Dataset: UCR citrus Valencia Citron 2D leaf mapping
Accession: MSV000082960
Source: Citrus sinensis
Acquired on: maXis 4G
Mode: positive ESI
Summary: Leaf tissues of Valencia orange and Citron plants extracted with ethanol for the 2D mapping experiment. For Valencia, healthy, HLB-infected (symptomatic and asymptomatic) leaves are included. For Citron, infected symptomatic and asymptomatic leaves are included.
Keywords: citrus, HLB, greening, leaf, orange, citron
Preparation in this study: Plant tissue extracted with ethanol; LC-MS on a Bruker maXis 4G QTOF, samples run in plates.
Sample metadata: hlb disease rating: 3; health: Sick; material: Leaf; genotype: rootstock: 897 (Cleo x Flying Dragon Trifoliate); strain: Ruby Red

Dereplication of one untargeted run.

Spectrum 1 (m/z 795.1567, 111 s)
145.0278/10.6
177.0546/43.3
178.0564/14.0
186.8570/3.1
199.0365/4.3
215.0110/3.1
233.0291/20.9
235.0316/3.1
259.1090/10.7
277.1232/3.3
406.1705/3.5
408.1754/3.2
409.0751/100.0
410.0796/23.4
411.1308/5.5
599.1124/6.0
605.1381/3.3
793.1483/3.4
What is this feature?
The ion is C32H36NaO22+. Class: Organooxygen compounds. Confidence 0.97.

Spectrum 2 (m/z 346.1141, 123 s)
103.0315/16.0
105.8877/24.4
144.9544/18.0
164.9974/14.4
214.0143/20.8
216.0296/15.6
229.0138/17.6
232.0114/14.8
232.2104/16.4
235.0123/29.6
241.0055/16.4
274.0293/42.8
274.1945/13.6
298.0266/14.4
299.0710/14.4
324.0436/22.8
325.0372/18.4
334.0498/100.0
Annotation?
Unassigned.

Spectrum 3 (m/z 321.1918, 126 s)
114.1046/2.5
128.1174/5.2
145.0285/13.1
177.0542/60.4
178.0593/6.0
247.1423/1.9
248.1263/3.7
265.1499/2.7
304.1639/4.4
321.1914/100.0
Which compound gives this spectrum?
Likely formula C16H24N4O3 ([M+H]+, ion C16H25N4O3+). Class: Cinnamic acids and derivatives. Confidence 0.98.
Chance of each structure for C16H24N4O3 [M+H]+: CN=C(N)NCCCCNC(=O)C=Cc1ccc(O)c(OC)c1 (in silico) (0.20); none of these (0.80)

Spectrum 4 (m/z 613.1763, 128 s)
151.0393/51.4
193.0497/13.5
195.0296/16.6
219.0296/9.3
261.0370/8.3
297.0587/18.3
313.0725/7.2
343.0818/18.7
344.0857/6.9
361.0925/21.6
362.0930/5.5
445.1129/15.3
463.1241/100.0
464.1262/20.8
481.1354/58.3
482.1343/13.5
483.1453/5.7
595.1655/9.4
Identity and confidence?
Likely formula C27H32O16 ([M+H]+, ion C27H33O16+). Confidence 0.99.

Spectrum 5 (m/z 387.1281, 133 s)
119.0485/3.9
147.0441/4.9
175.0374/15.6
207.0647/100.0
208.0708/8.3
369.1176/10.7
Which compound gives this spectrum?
The ion is C17H23O10+. This ion alone may not settle the call. Confidence 0.97.

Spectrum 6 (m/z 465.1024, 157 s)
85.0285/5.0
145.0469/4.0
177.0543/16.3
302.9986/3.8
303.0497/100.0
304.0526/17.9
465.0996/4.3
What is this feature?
The ion is C21H21O12+. Confidence 1.00.

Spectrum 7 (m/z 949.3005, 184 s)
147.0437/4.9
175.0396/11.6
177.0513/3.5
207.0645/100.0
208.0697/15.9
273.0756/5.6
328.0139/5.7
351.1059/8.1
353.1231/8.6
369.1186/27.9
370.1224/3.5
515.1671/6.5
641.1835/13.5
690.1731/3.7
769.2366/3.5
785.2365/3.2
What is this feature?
Likely formula C44H52O23 ([M+H]+, ion C44H53O23+). Confidence 0.93.

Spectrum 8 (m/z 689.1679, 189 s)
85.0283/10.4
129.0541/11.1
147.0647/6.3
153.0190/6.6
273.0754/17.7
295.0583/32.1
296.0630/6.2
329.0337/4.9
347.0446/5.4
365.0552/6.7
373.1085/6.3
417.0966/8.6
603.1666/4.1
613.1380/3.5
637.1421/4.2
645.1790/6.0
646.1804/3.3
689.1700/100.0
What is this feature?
Likely formula C30H34O17 ([M+Na]+, ion C30H34NaO17+). Class: Flavonoids. Confidence 0.99.
Chance of each structure for C30H34O17 [M+Na]+: 6''-O-Malonylnaringin, CC1OC(OC2C(Oc3cc(O)c4c(c3)OC(c3ccc(O)cc3)CC4=O)OC(COC(=O)CC(=O)O)C(O)C2O)C(O)C(O)C1O (0.44); none of these (0.56)

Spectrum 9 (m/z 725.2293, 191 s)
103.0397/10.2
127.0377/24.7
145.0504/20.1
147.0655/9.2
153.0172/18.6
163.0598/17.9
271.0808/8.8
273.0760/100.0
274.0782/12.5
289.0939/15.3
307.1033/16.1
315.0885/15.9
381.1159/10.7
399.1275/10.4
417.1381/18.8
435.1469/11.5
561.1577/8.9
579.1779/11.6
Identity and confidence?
Melitidin, CC1OC(OC2C(Oc3cc(O)c4c(c3)OC(c3ccc(O)cc3)CC4=O)OC(COC(=O)CC(C)(O)CC(=O)O)C(O)C2O)C(O)C(O)C1O or a close isomer (C33H40O18, [M+H]+). Class: Flavonoids. Confidence 0.91.
Chance of each structure for C33H40O18 [M+H]+: Melitidin, CC1OC(OC2C(Oc3cc(O)c4c(c3)OC(c3ccc(O)cc3)CC4=O)OC(COC(=O)CC(C)(O)CC(=O)O)C(O)C2O)C(O)C(O)C1O (0.46); CC1OC(OC2C(Oc3cc(O)c4c(c3)OC(c3ccc(O)cc3)CC4=O)OC(CO)C(OC(=O)CC(C)(O)CC(=O)O)C2O)C(O)C(O)C1O (0.04); none of these (0.50)

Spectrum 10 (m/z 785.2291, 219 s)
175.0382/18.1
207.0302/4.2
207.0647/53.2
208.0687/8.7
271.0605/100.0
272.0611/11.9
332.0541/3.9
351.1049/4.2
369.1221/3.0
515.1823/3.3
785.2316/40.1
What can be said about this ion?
Likely formula C38H40O18 ([M+H]+, ion C38H41O18+). Class: Flavonoids. Confidence 0.95.
Chance of each structure for C38H40O18 [M+H]+: COc1cc(C=CC(=O)OC2C(Oc3cc(O)c4c(=O)cc(-c5ccc(O)cc5)oc4c3)OC(COC3OC(C)C(O)C(O)C3O)C(O)C2O)cc(OC)c1O (in silico) (0.12); COc1cc(C=CC(=O)OCC2OC(Oc3cc(O)c4c(=O)cc(-c5ccc(O)cc5)oc4c3)C(OC3OC(C)C(O)C(O)C3O)C(O)C2O)cc(OC)c1O (in silico) (0.10); none of these (0.78)

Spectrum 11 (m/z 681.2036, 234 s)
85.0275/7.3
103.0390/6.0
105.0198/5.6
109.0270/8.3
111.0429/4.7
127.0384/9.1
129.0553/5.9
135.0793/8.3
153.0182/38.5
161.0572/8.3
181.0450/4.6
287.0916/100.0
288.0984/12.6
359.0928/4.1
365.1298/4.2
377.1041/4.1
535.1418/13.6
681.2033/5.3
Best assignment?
Likely formula C31H36O17 ([M+H]+, ion C31H37O17+). Class: Flavonoids. Confidence 0.94.
Chance of each structure for C31H36O17 [M+H]+: COc1ccc(C2CC(=O)c3c(O)cc(OC4OC(COC(=O)CC(=O)O)C(O)C(O)C4OC4OC(C)C(O)C(O)C4O)cc3O2)cc1 (in silico) (0.14); none of these (0.86)

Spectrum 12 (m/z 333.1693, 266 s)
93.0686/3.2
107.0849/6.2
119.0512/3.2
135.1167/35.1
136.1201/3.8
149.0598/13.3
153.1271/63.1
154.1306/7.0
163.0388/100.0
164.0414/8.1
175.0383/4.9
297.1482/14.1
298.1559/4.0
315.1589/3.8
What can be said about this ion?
The ion is C19H25O5+. Confidence 1.00.
